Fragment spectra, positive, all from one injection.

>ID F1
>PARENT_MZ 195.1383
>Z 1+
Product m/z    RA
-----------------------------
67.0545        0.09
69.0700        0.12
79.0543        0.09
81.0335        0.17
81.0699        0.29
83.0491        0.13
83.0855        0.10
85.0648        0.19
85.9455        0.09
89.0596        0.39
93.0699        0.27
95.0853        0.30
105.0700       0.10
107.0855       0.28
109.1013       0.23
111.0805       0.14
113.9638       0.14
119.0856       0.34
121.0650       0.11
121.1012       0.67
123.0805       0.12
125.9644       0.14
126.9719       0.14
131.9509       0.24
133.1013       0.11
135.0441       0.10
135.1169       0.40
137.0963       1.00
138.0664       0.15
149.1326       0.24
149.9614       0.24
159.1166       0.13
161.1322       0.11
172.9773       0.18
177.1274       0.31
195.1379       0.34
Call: Composition C12H19O2+; not identified further. Estimated probability 1.00. Observed at 3.6 min.
Annotated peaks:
  195.1379: C12H19O2+ precursor
  177.1274: C12H17O+ (loss of H2O)
  159.1166: C12H15+ (loss of 2 H2O)
  149.1326: C11H17+ (loss of CH2O2)
  137.0963: C9H13O+ (loss of C3H6O)
  135.1169: C10H15+ (loss of C2H4O2)
  133.1013: C10H13+ (loss of C2H6O2)
  123.0805: C8H11O+ (loss of C4H8O)
  121.1012: C9H13+ (loss of C3H6O2)
  121.0650: C8H9O+ (loss of C4H10O)
  119.0856: C9H11+ (loss of C3H8O2)
  111.0805: C7H11O+ (loss of C5H8O)
  109.1013: C8H13+ (loss of C4H6O2)
  107.0855: C8H11+ (loss of C4H8O2)
  105.0700: C8H9+ (loss of C4H10O2)
  95.0853: C7H11+ (loss of C5H8O2)
  93.0699: C7H9+ (loss of C5H10O2)
  85.0648: C5H9O+ (loss of C7H10O)
  83.0855: C6H11+ (loss of C6H8O2)
  83.0491: C5H7O+ (loss of C7H12O)
  81.0699: C6H9+ (loss of C6H10O2)
  81.0335: C5H5O+ (loss of C7H14O)
  79.0543: C6H7+ (loss of C6H12O2)
  69.0700: C5H9+ (loss of C7H10O2)
  67.0545: C5H7+ (loss of C7H12O2)

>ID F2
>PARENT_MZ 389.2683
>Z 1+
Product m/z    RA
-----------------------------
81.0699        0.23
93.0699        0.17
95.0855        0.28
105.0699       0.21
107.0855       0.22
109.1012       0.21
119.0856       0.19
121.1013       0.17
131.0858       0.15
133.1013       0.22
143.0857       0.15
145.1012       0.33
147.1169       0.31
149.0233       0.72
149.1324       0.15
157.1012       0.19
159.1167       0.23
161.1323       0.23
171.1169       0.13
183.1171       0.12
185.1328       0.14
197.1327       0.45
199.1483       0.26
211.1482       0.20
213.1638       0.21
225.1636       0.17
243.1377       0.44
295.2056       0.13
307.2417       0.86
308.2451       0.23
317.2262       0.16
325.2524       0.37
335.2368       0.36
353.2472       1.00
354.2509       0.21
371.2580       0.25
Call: Composition C24H37O4+; not identified further. Likely class: Steroids and steroid derivatives. Estimated probability 1.00. Observed at 3.6 min.
Annotated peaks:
  371.2580: C24H35O3+ (loss of H2O)
  353.2472: C24H33O2+ (loss of 2 H2O)
  335.2368: C24H31O+ (loss of 3 H2O)
  325.2524: C23H33O+ (loss of CH2O2 + H2O)
  317.2262: C24H29+ (loss of H8O4)
  307.2417: C23H31+ (loss of CH6O4)
  295.2056: C21H27O+ (loss of C3H10O3)
  243.1377: C16H19O2+ (loss of C8H18O2)
  225.1636: C17H21+ (loss of C7H16O4)
  213.1638: C16H21+ (loss of C8H16O4)
  211.1482: C16H19+ (loss of C8H18O4)
  199.1483: C15H19+ (loss of C9H18O4)
  197.1327: C15H17+ (loss of C9H20O4)
  185.1328: C14H17+
  183.1171: C14H15+
  171.1169: C13H15+
  161.1323: C12H17+
  159.1167: C12H15+
  157.1012: C12H13+
  149.1324: C11H17+
  149.0233: C8H5O3+
  147.1169: C11H15+
  145.1012: C11H13+
  143.0857: C11H11+
  133.1013: C10H13+
  131.0858: C10H11+
  121.1013: C9H13+
  119.0856: C9H11+
  109.1012: C8H13+
  107.0855: C8H11+
  105.0699: C8H9+
  95.0855: C7H11+
  93.0699: C7H9+
  81.0699: C6H9+

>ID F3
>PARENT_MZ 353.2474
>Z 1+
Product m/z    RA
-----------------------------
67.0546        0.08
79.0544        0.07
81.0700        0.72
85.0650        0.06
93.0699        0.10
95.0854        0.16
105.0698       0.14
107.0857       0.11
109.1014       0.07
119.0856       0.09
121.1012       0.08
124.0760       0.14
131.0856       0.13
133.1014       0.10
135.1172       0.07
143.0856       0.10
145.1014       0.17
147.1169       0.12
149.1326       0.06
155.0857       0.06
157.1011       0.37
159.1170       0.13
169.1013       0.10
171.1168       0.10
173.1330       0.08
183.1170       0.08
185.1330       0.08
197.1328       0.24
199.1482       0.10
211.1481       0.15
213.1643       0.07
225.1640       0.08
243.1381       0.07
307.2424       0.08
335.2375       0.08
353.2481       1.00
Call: Composition C24H33O2+; not identified further. Likely class: Steroids and steroid derivatives. Estimated probability 1.00. May be an in-source fragment of F2. Observed at 3.7 min.
Annotated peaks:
  353.2481: C24H33O2+ precursor
  335.2375: C24H31O+ (loss of H2O)
  307.2424: C23H31+ (loss of CH2O2)
  243.1381: C16H19O2+ (loss of C8H14)
  225.1640: C17H21+ (loss of C7H12O2)
  213.1643: C16H21+ (loss of C8H12O2)
  211.1481: C16H19+ (loss of C8H14O2)
  199.1482: C15H19+ (loss of C9H14O2)
  197.1328: C15H17+ (loss of C9H16O2)
  185.1330: C14H17+ (loss of C10H16O2)
  183.1170: C14H15+ (loss of C10H18O2)
  173.1330: C13H17+ (loss of C11H16O2)
  171.1168: C13H15+ (loss of C11H18O2)
  169.1013: C13H13+ (loss of C11H20O2)
  159.1170: C12H15+ (loss of C12H18O2)
  157.1011: C12H13+ (loss of C12H20O2)
  155.0857: C12H11+ (loss of C12H22O2)
  149.1326: C11H17+
  147.1169: C11H15+
  145.1014: C11H13+
  143.0856: C11H11+
  135.1172: C10H15+
  133.1014: C10H13+
  131.0856: C10H11+
  121.1012: C9H13+
  119.0856: C9H11+
  109.1014: C8H13+
  107.0857: C8H11+
  105.0698: C8H9+
  95.0854: C7H11+
  93.0699: C7H9+
  85.0650: C5H9O+
  81.0700: C6H9+
  79.0544: C6H7+
  67.0546: C5H7+

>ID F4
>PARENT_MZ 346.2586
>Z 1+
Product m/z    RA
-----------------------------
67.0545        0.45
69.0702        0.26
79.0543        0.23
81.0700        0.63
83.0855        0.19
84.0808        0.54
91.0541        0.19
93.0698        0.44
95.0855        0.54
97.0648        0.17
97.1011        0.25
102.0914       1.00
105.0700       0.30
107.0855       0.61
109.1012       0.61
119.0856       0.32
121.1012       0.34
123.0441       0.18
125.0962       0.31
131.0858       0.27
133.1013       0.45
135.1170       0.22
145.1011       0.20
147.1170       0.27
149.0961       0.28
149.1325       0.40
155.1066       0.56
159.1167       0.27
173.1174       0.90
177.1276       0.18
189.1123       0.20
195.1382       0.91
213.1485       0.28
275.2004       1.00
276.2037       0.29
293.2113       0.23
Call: Composition C18H36NO5+; not identified further. Likely class: Fatty Acyls. Estimated probability 1.00. Observed at 3.7 min.
Annotated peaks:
  293.2113: C18H29O3+ (loss of 2 H2O + NH3)
  275.2004: C18H27O2+ (loss of H9NO3)
  213.1485: C12H21O3+ (loss of C6H15NO2)
  189.1123: C9H17O4+ (loss of C9H19NO)
  177.1276: C12H17O+ (loss of C6H19NO4)
  173.1174: C9H17O3+ (loss of C9H19NO2)
  159.1167: C12H15+ (loss of C6H21NO5)
  155.1066: C9H15O2+ (loss of C9H21NO3)
  149.1325: C11H17+ (loss of C7H19NO5)
  149.0961: C10H13O+ (loss of C8H23NO4)
  147.1170: C11H15+ (loss of C7H21NO5)
  145.1011: C11H13+
  135.1170: C10H15+
  133.1013: C10H13+
  131.0858: C10H11+
  125.0962: C8H13O+
  123.0441: C7H7O2+
  121.1012: C9H13+
  119.0856: C9H11+
  109.1012: C8H13+
  107.0855: C8H11+
  105.0700: C8H9+
  97.1011: C7H13+
  97.0648: C6H9O+
  95.0855: C7H11+
  93.0698: C7H9+
  91.0541: C7H7+
  83.0855: C6H11+
  81.0700: C6H9+
  79.0543: C6H7+
  69.0702: C5H9+
  67.0545: C5H7+

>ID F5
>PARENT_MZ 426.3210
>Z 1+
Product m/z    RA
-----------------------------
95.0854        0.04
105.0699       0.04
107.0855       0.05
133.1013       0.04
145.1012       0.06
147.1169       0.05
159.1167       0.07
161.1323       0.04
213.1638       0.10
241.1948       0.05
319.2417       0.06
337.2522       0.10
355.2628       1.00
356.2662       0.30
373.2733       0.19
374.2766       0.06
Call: C24H40O5, seen as [M+NH4]+. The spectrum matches cholic acid, CC(CCC(=O)O)C1CCC2C3C(O)CC4CC(O)CCC4(C)C3CC(O)C12C (MSI level 2). (Lipids and lipid-like molecules > Steroids and steroid derivatives). Observed at 3.8 min.
Annotated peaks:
  373.2733: C24H37O3+ (loss of 2 H2O + NH3)
  355.2628: C24H35O2+ (loss of H9NO3)
  337.2522: C24H33O+ (loss of H11NO4)
  213.1638: C16H21+
  161.1323: C12H17+
  159.1167: C12H15+
  147.1169: C11H15+
  145.1012: C11H13+
  133.1013: C10H13+
  107.0855: C8H11+
  105.0699: C8H9+
  95.0854: C7H11+

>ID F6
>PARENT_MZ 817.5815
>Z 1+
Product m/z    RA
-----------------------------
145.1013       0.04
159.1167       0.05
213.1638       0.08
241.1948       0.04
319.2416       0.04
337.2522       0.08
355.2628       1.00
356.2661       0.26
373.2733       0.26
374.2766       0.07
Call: Composition C48H81O10+; not identified further. Likely class: Steroids and steroid derivatives. Estimated probability 1.00. Observed at 3.8 min.
Annotated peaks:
  373.2733: C24H37O3+
  355.2628: C24H35O2+
  337.2522: C24H33O+
  319.2416: C24H31+
  241.1948: C18H25+
  213.1638: C16H21+
  159.1167: C12H15+
  145.1013: C11H13+
Possible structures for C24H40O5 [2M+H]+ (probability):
  Muricholic acid, CC(CCC(=O)O)C1CCC2C3C(O)C(O)C4CC(O)CCC4(C)C3CCC12C, p=0.30
  other, p=0.70

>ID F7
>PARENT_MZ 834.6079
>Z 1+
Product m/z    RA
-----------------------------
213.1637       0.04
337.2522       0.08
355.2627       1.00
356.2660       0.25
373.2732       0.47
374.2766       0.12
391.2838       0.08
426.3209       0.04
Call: Best ion formula, uncertain: C48H84NO10+. Estimated probability 0.62. Observed at 3.8 min.
Annotated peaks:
  426.3209: C24H44NO5+
  391.2838: C24H39O4+
  373.2732: C24H37O3+
  355.2627: C24H35O2+
  337.2522: C24H33O+
  213.1637: C16H21+

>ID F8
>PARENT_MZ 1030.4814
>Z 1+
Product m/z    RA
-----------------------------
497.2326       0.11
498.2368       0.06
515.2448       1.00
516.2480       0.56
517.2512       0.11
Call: No annotation. Observed at 3.8 min.

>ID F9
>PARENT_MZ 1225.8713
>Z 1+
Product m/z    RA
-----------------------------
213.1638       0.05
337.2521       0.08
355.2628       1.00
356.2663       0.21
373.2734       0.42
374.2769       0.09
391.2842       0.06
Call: No annotation. Observed at 3.8 min.

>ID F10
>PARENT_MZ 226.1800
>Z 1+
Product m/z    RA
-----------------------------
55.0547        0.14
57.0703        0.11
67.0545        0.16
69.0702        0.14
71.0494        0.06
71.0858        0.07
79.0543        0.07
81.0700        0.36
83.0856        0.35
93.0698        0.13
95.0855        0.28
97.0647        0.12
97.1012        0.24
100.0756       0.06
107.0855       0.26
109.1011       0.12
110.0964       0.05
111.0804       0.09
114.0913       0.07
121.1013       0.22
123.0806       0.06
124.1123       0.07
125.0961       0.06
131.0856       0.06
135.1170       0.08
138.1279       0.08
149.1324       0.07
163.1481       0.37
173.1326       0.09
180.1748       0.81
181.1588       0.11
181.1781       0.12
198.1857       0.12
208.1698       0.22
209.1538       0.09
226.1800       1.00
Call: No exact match. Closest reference: FA 13:1;O2 ([M+H-H2O]+ 227.1642), shifted by -0.9840 (+HN -O). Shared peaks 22, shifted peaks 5. Ion formula C13H24NO2+. Suggests O replaced by NH (such as acid to amide). Treat the relationship as a lead only. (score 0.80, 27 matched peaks). Observed at 3.8 min.
Annotated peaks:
  226.1800: C13H24NO2+ precursor
  181.1588: C12H21O+ (loss of CH3NO)
  180.1748: C12H22N+ (loss of CH2O2)
  163.1481: C12H19+ (loss of CH5NO2)
  138.1279: C9H16N+ (loss of C4H8O2)
  135.1170: C10H15+ (loss of C3H9NO2)
  125.0961: C8H13O+ (loss of C5H11NO)
  124.1123: C8H14N+ (loss of C5H10O2)
  121.1013: C9H13+ (loss of C4H11NO2)
  114.0913: C6H12NO+ (loss of C7H12O)
  111.0804: C7H11O+ (loss of C6H13NO)
  110.0964: C7H12N+ (loss of C6H12O2)
  109.1011: C8H13+ (loss of C5H11NO2)
  107.0855: C8H11+ (loss of C5H13NO2)
  100.0756: C5H10NO+ (loss of C8H14O)
  97.1012: C7H13+ (loss of C6H11NO2)
  97.0647: C6H9O+ (loss of C7H15NO)
  95.0855: C7H11+ (loss of C6H13NO2)
  93.0698: C7H9+ (loss of C6H15NO2)
  83.0856: C6H11+ (loss of C7H13NO2)
  81.0700: C6H9+ (loss of C7H15NO2)
  79.0543: C6H7+ (loss of C7H17NO2)
  71.0858: C5H11+ (loss of C8H13NO2)
  71.0494: C4H7O+ (loss of C9H17NO)
  69.0702: C5H9+ (loss of C8H15NO2)
  67.0545: C5H7+ (loss of C8H17NO2)
  57.0703: C4H9+ (loss of C9H15NO2)
  55.0547: C4H7+ (loss of C9H17NO2)

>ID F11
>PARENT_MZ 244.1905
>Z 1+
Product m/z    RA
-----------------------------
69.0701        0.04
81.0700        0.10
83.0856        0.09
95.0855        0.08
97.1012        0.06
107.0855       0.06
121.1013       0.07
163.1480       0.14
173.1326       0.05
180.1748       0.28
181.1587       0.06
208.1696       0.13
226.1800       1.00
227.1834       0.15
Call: C13H26NO3+; most likely C13H25NO3 as [M+H]+. No structure assigned. Likely class: Fatty Acyls. Estimated probability 0.98. Observed at 3.8 min.
Annotated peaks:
  226.1800: C13H24NO2+ (loss of H2O)
  208.1696: C13H22NO+ (loss of 2 H2O)
  181.1587: C12H21O+ (loss of CH5NO2)
  180.1748: C12H22N+ (loss of CH2O2 + H2O)
  173.1326: C13H17+ (loss of H9NO3)
  163.1480: C12H19+ (loss of CH7NO3)
  121.1013: C9H13+ (loss of C4H13NO3)
  107.0855: C8H11+ (loss of C5H15NO3)
  97.1012: C7H13+ (loss of C6H13NO3)
  95.0855: C7H11+ (loss of C6H15NO3)
  83.0856: C6H11+ (loss of C7H15NO3)
  81.0700: C6H9+ (loss of C7H17NO3)
  69.0701: C5H9+ (loss of C8H17NO3)
Possible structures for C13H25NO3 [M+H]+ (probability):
  13-amino-13-oxotridecanoic acid, NC(=O)CCCCCCCCCCCC(=O)O (in silico), p=0.21
  other, p=0.79

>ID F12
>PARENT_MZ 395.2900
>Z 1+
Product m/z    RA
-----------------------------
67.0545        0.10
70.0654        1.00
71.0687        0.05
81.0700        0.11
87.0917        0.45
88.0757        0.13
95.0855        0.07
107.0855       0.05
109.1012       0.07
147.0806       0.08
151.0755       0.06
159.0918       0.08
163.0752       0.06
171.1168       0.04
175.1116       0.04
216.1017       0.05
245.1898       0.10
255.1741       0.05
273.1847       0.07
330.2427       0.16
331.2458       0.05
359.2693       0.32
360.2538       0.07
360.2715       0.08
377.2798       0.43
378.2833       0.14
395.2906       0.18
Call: C22H39N2O4+; most likely C22H38N2O4 as [M+H]+. No structure assigned. Estimated probability 0.84. Observed at 3.9 min.
Annotated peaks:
  395.2906: C22H39N2O4+ precursor
  377.2798: C22H37N2O3+ (loss of H2O)
  360.2538: C22H34NO3+ (loss of H2O + NH3)
  359.2693: C22H35N2O2+ (loss of 2 H2O)
  330.2427: C21H32NO2+ (loss of CH7NO2)
  245.1898: C17H25O+ (loss of C5H14N2O3)
  216.1017: C13H14NO2+ (loss of C9H25NO2)
  175.1116: C12H15O+
  171.1168: C13H15+
  163.0752: C10H11O2+
  159.0918: C10H11N2+
  151.0755: C9H11O2+
  147.0806: C10H11O+
  109.1012: C8H13+
  107.0855: C8H11+
  95.0855: C7H11+
  88.0757: C4H10NO+
  87.0917: C4H11N2+
  81.0700: C6H9+
  70.0654: C4H8N+
  67.0545: C5H7+

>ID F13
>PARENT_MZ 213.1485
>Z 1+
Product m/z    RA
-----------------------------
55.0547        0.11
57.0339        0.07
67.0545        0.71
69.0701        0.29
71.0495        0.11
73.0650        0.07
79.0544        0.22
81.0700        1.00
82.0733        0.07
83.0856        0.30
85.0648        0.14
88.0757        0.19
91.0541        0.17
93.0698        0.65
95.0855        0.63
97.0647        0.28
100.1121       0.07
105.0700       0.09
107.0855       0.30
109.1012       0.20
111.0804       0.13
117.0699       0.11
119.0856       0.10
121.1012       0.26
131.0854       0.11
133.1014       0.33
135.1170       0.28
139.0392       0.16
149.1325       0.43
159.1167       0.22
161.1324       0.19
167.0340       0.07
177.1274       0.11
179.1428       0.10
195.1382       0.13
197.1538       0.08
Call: Composition C12H21O3+; not identified further. Estimated probability 1.00. Observed at 3.9 min.
Annotated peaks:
  195.1382: C12H19O2+ (loss of H2O)
  177.1274: C12H17O+ (loss of 2 H2O)
  159.1167: C12H15+ (loss of 3 H2O)
  149.1325: C11H17+ (loss of CH2O2 + H2O)
  135.1170: C10H15+ (loss of C2H6O3)
  133.1014: C10H13+ (loss of C2H8O3)
  131.0854: C10H11+ (loss of C2H10O3)
  121.1012: C9H13+ (loss of C3H8O3)
  119.0856: C9H11+ (loss of C3H10O3)
  117.0699: C9H9+ (loss of C3H12O3)
  111.0804: C7H11O+ (loss of C5H10O2)
  109.1012: C8H13+ (loss of C4H8O3)
  107.0855: C8H11+ (loss of C4H10O3)
  105.0700: C8H9+ (loss of C4H12O3)
  97.0647: C6H9O+ (loss of C6H12O2)
  95.0855: C7H11+ (loss of C5H10O3)
  93.0698: C7H9+ (loss of C5H12O3)
  91.0541: C7H7+ (loss of C5H14O3)
  85.0648: C5H9O+ (loss of C7H12O2)
  83.0856: C6H11+ (loss of C6H10O3)
  81.0700: C6H9+ (loss of C6H12O3)
  79.0544: C6H7+ (loss of C6H14O3)
  73.0650: C4H9O+ (loss of C8H12O2)
  71.0495: C4H7O+ (loss of C8H14O2)
  69.0701: C5H9+ (loss of C7H12O3)
  67.0545: C5H7+ (loss of C7H14O3)
  57.0339: C3H5O+ (loss of C9H16O2)
  55.0547: C4H7+ (loss of C8H14O3)

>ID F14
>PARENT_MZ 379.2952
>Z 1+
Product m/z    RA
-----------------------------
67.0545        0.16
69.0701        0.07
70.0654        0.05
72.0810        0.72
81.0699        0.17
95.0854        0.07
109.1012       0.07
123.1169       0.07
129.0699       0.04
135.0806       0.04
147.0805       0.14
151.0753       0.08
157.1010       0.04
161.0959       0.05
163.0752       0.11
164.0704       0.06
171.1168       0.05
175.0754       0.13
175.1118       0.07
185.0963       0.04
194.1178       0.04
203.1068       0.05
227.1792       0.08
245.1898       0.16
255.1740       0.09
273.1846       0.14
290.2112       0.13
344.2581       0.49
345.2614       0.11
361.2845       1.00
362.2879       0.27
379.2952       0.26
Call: C22H39N2O3+; most likely C22H38N2O3 as [M+H]+. No structure assigned. Estimated probability 0.89. Observed at 3.9 min.
Annotated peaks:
  379.2952: C22H39N2O3+ precursor
  361.2845: C22H37N2O2+ (loss of H2O)
  344.2581: C22H34NO2+ (loss of H2O + NH3)
  290.2112: C18H28NO2+ (loss of C4H11NO)
  245.1898: C17H25O+ (loss of C5H14N2O2)
  203.1068: C13H15O2+ (loss of C9H24N2O)
  194.1178: C11H16NO2+ (loss of C11H23NO)
  185.0963: C13H13O+ (loss of C9H26N2O2)
  175.1118: C12H15O+
  175.0754: C11H11O2+
  171.1168: C13H15+
  164.0704: C9H10NO2+
  163.0752: C10H11O2+
  161.0959: C11H13O+
  157.1010: C12H13+
  151.0753: C9H11O2+
  147.0805: C10H11O+
  135.0806: C9H11O+
  129.0699: C10H9+
  123.1169: C9H15+
  109.1012: C8H13+
  95.0854: C7H11+
  81.0699: C6H9+
  72.0810: C4H10N+
  70.0654: C4H8N+
  69.0701: C5H9+
  67.0545: C5H7+

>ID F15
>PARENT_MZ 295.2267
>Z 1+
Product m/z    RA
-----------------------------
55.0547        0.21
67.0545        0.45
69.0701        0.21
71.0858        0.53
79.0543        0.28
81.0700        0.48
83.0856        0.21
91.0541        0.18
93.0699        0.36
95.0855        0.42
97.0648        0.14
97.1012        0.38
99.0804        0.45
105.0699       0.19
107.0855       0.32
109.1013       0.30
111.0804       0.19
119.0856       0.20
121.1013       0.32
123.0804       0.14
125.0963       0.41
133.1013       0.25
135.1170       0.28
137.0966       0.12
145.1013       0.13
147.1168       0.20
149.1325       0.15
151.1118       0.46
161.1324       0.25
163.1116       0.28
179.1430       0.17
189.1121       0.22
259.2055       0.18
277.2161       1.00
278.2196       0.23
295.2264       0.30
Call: Composition C18H31O3+; not identified further. Estimated probability 1.00. Observed at 3.9 min.
Annotated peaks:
  295.2264: C18H31O3+ precursor
  277.2161: C18H29O2+ (loss of H2O)
  259.2055: C18H27O+ (loss of 2 H2O)
  179.1430: C12H19O+ (loss of C6H12O2)
  163.1116: C11H15O+ (loss of C7H16O2)
  161.1324: C12H17+ (loss of C6H14O3)
  151.1118: C10H15O+ (loss of C8H16O2)
  149.1325: C11H17+ (loss of C7H14O3)
  147.1168: C11H15+ (loss of C7H16O3)
  145.1013: C11H13+ (loss of C7H18O3)
  137.0966: C9H13O+ (loss of C9H18O2)
  135.1170: C10H15+ (loss of C8H16O3)
  133.1013: C10H13+ (loss of C8H18O3)
  125.0963: C8H13O+ (loss of C10H18O2)
  123.0804: C8H11O+ (loss of C10H20O2)
  121.1013: C9H13+ (loss of C9H18O3)
  119.0856: C9H11+ (loss of C9H20O3)
  111.0804: C7H11O+ (loss of C11H20O2)
  109.1013: C8H13+ (loss of C10H18O3)
  107.0855: C8H11+ (loss of C10H20O3)
  105.0699: C8H9+ (loss of C10H22O3)
  99.0804: C6H11O+ (loss of C12H20O2)
  97.1012: C7H13+ (loss of C11H18O3)
  97.0648: C6H9O+ (loss of C12H22O2)
  95.0855: C7H11+
  93.0699: C7H9+
  91.0541: C7H7+
  83.0856: C6H11+
  81.0700: C6H9+
  79.0543: C6H7+
  71.0858: C5H11+
  69.0701: C5H9+
  67.0545: C5H7+
  55.0547: C4H7+

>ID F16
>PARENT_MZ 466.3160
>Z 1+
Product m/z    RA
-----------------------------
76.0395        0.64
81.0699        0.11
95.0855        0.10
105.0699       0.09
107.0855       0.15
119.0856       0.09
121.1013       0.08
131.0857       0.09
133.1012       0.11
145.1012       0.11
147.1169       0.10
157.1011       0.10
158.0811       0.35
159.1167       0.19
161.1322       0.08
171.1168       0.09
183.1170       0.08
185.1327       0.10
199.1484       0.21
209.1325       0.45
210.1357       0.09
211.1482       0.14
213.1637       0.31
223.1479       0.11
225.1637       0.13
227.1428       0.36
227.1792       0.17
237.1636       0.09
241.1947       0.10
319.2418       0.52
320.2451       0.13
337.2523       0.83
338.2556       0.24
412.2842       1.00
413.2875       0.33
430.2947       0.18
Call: Level 2: glycocholic acid | C26H43NO6 | [M+H]+ | CC(CCC(=O)NCC(=O)O)C1CCC2C3C(O)CC4CC(O)CCC4(C)C3CC(O)C12C. Compound class: Steroids and steroid derivatives. Observed at 3.9 min.
Annotated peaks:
  430.2947: C26H40NO4+ (loss of 2 H2O)
  412.2842: C26H38NO3+ (loss of 3 H2O)
  337.2523: C24H33O+ (loss of C2H11NO5)
  319.2418: C24H31+ (loss of C2H13NO6)
  241.1947: C18H25+
  237.1636: C18H21+
  227.1792: C17H23+
  227.1428: C16H19O+
  225.1637: C17H21+
  223.1479: C17H19+
  213.1637: C16H21+
  211.1482: C16H19+
  209.1325: C16H17+
  199.1484: C15H19+
  185.1327: C14H17+
  183.1170: C14H15+
  171.1168: C13H15+
  161.1322: C12H17+
  159.1167: C12H15+
  158.0811: C7H12NO3+ from *C(C)CCC(=O)NCC(=O)O
  157.1011: C12H13+
  147.1169: C11H15+
  145.1012: C11H13+
  133.1012: C10H13+
  131.0857: C10H11+
  121.1013: C9H13+
  119.0856: C9H11+
  107.0855: C8H11+
  105.0699: C8H9+
  95.0855: C7H11+
  81.0699: C6H9+
  76.0395: C2H6NO2+

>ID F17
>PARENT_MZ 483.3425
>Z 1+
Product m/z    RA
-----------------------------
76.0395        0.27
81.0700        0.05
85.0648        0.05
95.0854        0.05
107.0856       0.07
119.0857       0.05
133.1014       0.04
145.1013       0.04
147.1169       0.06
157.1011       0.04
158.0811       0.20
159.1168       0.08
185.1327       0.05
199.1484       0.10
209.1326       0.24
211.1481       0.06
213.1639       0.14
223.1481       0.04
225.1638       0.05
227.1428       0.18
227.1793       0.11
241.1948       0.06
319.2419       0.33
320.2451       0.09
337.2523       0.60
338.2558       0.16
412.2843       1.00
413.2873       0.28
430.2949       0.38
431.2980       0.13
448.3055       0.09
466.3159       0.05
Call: [M+NH4]+, C26H43NO6, CC(CCC(=O)NCC(=O)O)C1CCC2C3C(O)CC4CC(O)CCC4(C)C3CC(O)C12C, glycocholic acid [level 2]. (Lipids and lipid-like molecules / Steroids and steroid derivatives). Observed at 3.9 min.
Annotated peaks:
  430.2949: C26H40NO4+ (loss of 2 H2O + NH3)
  412.2843: C26H38NO3+ (loss of H9NO3)
  337.2523: C24H33O+ (loss of C2H14N2O5)
  319.2419: C24H31+ (loss of C2H16N2O6)
  241.1948: C18H25+
  227.1793: C17H23+
  227.1428: C16H19O+
  225.1638: C17H21+
  223.1481: C17H19+
  213.1639: C16H21+
  211.1481: C16H19+
  209.1326: C16H17+
  199.1484: C15H19+
  185.1327: C14H17+
  159.1168: C12H15+
  158.0811: C7H12NO3+ from *C(C)CCC(=O)NCC(=O)O
  157.1011: C12H13+
  147.1169: C11H15+
  145.1013: C11H13+
  133.1014: C10H13+
  107.0856: C8H11+
  95.0854: C7H11+
  85.0648: C5H9O+
  81.0700: C6H9+
  76.0395: C2H6NO2+

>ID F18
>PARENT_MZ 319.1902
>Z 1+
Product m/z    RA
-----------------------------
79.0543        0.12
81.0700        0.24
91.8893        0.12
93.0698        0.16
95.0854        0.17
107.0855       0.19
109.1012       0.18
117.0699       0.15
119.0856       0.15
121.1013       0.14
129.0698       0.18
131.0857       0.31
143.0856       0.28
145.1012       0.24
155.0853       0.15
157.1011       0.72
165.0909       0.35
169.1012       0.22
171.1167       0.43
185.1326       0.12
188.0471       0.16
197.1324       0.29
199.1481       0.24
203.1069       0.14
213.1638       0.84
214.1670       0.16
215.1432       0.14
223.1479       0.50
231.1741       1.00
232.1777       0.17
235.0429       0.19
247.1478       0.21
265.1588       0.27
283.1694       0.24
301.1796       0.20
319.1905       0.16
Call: Composition C19H27O4+; not identified further. Estimated probability 1.00. Observed at 4.0 min.
Annotated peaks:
  319.1905: C19H27O4+ precursor
  301.1796: C19H25O3+ (loss of H2O)
  283.1694: C19H23O2+ (loss of 2 H2O)
  265.1588: C19H21O+ (loss of 3 H2O)
  247.1478: C19H19+ (loss of H8O4)
  231.1741: C16H23O+ (loss of C3H4O3)
  223.1479: C17H19+ (loss of C2H8O4)
  215.1432: C15H19O+ (loss of C4H8O3)
  213.1638: C16H21+ (loss of C3H6O4)
  203.1069: C13H15O2+ (loss of C6H12O2)
  199.1481: C15H19+ (loss of C4H8O4)
  197.1324: C15H17+ (loss of C4H10O4)
  188.0471: C11H8O3+•
  185.1326: C14H17+ (loss of C5H10O4)
  171.1167: C13H15+ (loss of C6H12O4)
  169.1012: C13H13+ (loss of C6H14O4)
  165.0909: C10H13O2+ (loss of C9H14O2)
  157.1011: C12H13+ (loss of C7H14O4)
  155.0853: C12H11+ (loss of C7H16O4)
  145.1012: C11H13+ (loss of C8H14O4)
  143.0856: C11H11+ (loss of C8H16O4)
  131.0857: C10H11+ (loss of C9H16O4)
  129.0698: C10H9+ (loss of C9H18O4)
  121.1013: C9H13+ (loss of C10H14O4)
  119.0856: C9H11+
  117.0699: C9H9+
  109.1012: C8H13+
  107.0855: C8H11+
  95.0854: C7H11+
  93.0698: C7H9+
  81.0700: C6H9+
  79.0543: C6H7+

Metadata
Sample origin: Homo sapiens
Instrument: Q Exactive
Study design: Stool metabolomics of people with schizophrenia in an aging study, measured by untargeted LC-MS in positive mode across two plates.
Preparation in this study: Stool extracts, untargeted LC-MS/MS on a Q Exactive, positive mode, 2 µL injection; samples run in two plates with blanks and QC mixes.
Method: positive mode, Q Exactive
Clinical group: schizophrenia
Material: stool
Project: Schizophrenia and aging study
Tags: Metabolomics, Stool, LC/MS
